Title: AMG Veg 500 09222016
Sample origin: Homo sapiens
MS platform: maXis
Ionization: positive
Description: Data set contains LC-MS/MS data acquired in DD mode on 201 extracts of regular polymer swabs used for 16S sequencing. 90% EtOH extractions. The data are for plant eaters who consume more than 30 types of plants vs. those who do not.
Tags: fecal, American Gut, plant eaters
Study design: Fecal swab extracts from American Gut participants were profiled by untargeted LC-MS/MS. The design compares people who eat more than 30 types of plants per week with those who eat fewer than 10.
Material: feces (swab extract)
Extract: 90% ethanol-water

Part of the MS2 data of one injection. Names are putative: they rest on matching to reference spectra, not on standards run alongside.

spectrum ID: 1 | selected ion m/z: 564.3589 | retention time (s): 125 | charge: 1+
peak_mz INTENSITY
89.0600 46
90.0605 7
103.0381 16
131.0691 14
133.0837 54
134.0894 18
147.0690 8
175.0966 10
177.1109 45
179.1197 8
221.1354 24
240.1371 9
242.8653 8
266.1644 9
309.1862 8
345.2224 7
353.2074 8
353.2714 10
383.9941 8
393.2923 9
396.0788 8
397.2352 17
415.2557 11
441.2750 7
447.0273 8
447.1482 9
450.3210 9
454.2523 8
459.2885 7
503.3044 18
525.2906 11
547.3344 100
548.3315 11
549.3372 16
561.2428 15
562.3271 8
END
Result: [M+NH4]+ of C24H50O13: dodecaethylene glycol, OCCOCCOCCOCCOCCOCCOCCOCCOCCOCCOCCOCCO. Likely class: Organooxygen compounds.
Candidates for C24H50O13 [M+NH4]+, with the chance of each: dodecaethylene glycol, OCCOCCOCCOCCOCCOCCOCCOCCOCCOCCOCCOCCO (0.90); something else (0.10)

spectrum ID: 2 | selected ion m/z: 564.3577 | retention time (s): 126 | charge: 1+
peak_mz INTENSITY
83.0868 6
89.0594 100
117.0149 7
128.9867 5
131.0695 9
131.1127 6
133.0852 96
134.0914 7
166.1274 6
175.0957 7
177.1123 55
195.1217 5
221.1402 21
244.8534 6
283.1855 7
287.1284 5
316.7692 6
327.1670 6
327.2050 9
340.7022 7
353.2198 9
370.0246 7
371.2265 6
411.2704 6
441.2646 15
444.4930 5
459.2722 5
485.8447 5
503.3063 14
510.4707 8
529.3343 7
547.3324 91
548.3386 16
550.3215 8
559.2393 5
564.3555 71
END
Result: The ion is C24H54NO13+.

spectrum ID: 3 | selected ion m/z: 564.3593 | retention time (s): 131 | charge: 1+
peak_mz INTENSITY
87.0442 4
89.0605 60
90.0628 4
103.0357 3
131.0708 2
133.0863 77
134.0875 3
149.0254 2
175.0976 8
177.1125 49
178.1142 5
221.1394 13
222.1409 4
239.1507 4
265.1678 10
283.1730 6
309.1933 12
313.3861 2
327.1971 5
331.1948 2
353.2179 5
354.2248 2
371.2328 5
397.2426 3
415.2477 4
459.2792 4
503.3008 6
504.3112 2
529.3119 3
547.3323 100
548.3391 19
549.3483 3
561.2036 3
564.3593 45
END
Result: [M+NH4]+ of C24H50O13. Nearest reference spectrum dodecaethylene glycol, OCCOCCOCCOCCOCCOCCOCCOCCOCCOCCOCCOCCO; the fit is partial, so an isomer is as likely.

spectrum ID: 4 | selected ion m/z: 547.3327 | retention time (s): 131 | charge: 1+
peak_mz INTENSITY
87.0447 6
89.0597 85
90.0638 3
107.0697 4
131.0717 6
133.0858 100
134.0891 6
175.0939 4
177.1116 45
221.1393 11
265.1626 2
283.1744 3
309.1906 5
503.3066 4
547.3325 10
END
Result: The ion is C24H51O13+.

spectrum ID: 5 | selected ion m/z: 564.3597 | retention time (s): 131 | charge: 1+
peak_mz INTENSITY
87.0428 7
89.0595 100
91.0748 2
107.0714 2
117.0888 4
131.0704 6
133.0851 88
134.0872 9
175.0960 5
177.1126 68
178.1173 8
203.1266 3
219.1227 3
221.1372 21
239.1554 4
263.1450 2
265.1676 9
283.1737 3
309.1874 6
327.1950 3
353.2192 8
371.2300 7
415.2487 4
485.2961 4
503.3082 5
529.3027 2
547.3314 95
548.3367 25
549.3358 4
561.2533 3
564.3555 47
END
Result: Tentative: dodecaethylene glycol (C24H50O13, [M+NH4]+), OCCOCCOCCOCCOCCOCCOCCOCCOCCOCCOCCOCCO, or a close isomer.

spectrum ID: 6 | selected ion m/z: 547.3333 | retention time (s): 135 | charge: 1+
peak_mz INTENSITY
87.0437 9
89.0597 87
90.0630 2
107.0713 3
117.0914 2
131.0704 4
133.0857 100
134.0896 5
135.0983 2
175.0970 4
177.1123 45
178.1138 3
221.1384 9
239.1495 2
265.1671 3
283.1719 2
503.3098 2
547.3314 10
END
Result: The ion is C24H51O13+.

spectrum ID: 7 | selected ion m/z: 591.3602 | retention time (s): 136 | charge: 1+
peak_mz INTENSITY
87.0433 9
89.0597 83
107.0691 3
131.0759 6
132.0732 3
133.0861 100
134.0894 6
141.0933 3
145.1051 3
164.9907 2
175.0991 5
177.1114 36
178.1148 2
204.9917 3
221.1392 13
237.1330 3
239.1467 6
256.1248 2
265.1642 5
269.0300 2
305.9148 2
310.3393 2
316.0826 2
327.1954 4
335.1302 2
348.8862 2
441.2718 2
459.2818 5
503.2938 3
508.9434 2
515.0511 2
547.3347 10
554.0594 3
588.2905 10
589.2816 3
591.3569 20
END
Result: C26H54O14, [M+H]+: HO-PEG13-OH or an isomer (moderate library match). C(COCCO)OCCOCCOCCOCCOCCOCCOCCOCCOCCOCCOCCO

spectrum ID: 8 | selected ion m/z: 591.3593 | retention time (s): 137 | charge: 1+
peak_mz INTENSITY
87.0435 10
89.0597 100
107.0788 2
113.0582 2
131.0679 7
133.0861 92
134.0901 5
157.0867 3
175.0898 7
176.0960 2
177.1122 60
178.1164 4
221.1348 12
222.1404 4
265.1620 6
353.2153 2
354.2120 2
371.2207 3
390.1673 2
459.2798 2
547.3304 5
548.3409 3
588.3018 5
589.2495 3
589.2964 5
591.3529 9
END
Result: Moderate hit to HO-PEG13-OH, OCCOCCOCCOCCOCCOCCOCCOCCOCCOCCOCCOCCOCCO; C26H54O14 as [M+H]+. The formula is firmer than the structure.

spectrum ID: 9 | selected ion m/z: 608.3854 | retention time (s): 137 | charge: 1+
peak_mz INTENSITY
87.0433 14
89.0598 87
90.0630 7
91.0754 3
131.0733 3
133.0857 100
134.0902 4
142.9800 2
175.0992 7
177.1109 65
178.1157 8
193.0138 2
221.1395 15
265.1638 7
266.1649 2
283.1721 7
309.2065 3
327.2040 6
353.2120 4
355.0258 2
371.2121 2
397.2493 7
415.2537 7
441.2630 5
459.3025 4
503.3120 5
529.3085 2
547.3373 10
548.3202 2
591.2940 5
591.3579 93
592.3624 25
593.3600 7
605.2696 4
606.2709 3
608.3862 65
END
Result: [M+NH4]+ of C26H54O14. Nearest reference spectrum HO-PEG13-OH, OCCOCCOCCOCCOCCOCCOCCOCCOCCOCCOCCOCCOCCO; the fit is partial, so an isomer is as likely.

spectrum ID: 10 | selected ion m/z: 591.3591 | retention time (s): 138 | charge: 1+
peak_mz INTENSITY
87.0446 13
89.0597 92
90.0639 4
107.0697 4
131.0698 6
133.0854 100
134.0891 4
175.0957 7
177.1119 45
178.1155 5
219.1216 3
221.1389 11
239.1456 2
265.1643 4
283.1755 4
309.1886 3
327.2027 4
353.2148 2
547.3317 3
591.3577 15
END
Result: Level 2: HO-PEG13-OH | C26H54O14 | [M+H]+ | OCCOCCOCCOCCOCCOCCOCCOCCOCCOCCOCCOCCOCCO Co-elutes with 9, which gives this ion as a fragment: possibly formed in the source.

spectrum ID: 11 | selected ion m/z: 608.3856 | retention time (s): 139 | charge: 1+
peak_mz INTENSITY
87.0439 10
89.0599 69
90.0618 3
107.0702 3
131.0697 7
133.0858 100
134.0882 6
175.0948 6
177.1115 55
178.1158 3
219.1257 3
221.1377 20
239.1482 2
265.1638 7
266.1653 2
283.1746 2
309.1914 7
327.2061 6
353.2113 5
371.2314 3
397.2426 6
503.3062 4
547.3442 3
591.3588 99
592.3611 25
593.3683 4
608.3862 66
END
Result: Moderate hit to HO-PEG13-OH, OCCOCCOCCOCCOCCOCCOCCOCCOCCOCCOCCOCCOCCO; C26H54O14 as [M+NH4]+. The formula is firmer than the structure.

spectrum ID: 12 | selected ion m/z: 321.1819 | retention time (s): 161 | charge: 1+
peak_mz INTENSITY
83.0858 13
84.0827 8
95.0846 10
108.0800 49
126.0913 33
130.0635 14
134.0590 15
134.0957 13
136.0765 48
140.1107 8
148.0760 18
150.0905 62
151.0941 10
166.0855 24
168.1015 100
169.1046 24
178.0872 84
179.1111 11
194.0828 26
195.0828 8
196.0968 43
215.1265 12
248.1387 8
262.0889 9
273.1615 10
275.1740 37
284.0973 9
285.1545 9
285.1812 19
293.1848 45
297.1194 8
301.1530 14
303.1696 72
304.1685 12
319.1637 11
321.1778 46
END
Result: Likely formula C17H24N2O4 ([M+H]+, ion C17H25N2O4+).

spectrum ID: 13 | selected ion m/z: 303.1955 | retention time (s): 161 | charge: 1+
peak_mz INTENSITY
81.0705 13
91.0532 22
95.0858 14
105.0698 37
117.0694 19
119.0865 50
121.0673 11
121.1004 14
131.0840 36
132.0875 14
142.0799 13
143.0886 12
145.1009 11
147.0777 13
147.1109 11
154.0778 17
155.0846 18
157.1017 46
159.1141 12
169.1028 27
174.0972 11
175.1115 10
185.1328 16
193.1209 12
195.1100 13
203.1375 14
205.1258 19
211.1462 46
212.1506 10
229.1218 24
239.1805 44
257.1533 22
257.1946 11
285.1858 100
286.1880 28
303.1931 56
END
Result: The ion is C19H27O3+.
Candidates for C19H26O3 [M+H]+, with the chance of each: CC12CCC3C(C(=O)C=C4CCCCC43CO)C1CCC2=O (0.12); 19-hydroxyandrost-4-ene-3,17-dione, CC12CCC3C(CCC4=CC(=O)CCC43CO)C1CCC2=O (0.10); formestane, CC12CCC3C(CCC4=C(O)C(=O)CCC43C)C1CCC2=O (0.04); something else (0.74)

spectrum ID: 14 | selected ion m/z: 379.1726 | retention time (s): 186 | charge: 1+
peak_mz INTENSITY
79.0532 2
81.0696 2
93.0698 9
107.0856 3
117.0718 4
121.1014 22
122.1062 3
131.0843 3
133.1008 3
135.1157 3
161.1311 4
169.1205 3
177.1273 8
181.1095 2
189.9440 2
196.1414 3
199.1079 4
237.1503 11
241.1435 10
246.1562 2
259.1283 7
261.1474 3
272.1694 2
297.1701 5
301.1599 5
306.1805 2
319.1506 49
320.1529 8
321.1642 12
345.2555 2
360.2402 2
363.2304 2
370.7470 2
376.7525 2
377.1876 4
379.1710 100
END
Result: Likely formula C18H28O7 ([M+Na]+, ion C18H28NaO7+). Likely class: Carboxylic acids and derivatives.

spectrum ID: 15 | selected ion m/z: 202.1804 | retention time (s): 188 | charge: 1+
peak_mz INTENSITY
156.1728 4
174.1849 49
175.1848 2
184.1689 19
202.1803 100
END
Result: Likely formula C11H23NO2 ([M+H]+, ion C11H24NO2+).
Candidates for C11H23NO2 [M+H]+, with the chance of each: CCCCCCCCN(C=O)CCO (in silico) (0.18); something else (0.82)

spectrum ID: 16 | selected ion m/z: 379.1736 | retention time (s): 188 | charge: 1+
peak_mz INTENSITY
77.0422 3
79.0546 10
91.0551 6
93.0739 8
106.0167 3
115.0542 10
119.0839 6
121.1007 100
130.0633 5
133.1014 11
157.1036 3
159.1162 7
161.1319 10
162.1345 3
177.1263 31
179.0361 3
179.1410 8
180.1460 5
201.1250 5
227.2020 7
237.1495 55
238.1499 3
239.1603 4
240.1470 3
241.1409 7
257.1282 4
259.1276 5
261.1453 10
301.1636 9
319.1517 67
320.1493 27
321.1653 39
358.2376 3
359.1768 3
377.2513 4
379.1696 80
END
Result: Likely formula C18H28O7 ([M+Na]+, ion C18H28NaO7+).

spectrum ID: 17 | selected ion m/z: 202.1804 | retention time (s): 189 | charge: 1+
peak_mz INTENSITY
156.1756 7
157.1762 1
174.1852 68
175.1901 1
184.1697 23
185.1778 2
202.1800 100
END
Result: Likely formula C11H23NO2 ([M+H]+, ion C11H24NO2+).
Candidates for C11H23NO2 [M+H]+, with the chance of each: CCCCCCCCN(C=O)CCO (in silico) (0.18); something else (0.82)

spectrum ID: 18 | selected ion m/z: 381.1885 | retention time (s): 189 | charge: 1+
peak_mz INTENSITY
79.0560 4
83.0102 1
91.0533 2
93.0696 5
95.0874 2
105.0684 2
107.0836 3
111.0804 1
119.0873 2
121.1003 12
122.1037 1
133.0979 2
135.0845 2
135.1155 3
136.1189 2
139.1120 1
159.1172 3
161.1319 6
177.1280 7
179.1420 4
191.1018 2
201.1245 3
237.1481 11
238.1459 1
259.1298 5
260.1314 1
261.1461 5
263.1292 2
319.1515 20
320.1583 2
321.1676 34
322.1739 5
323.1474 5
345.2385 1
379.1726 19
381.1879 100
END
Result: Likely formula C18H30O7 ([M+Na]+, ion C18H30NaO7+).
Candidates for C18H30O7 [M+Na]+, with the chance of each: 2-[6-(2,4-diacetyloxybutyl)-3-methyloxan-2-yl]ethyl acetate, CC(=O)OCCC(CC1CCC(C)C(CCOC(C)=O)O1)OC(C)=O (0.16); something else (0.84)
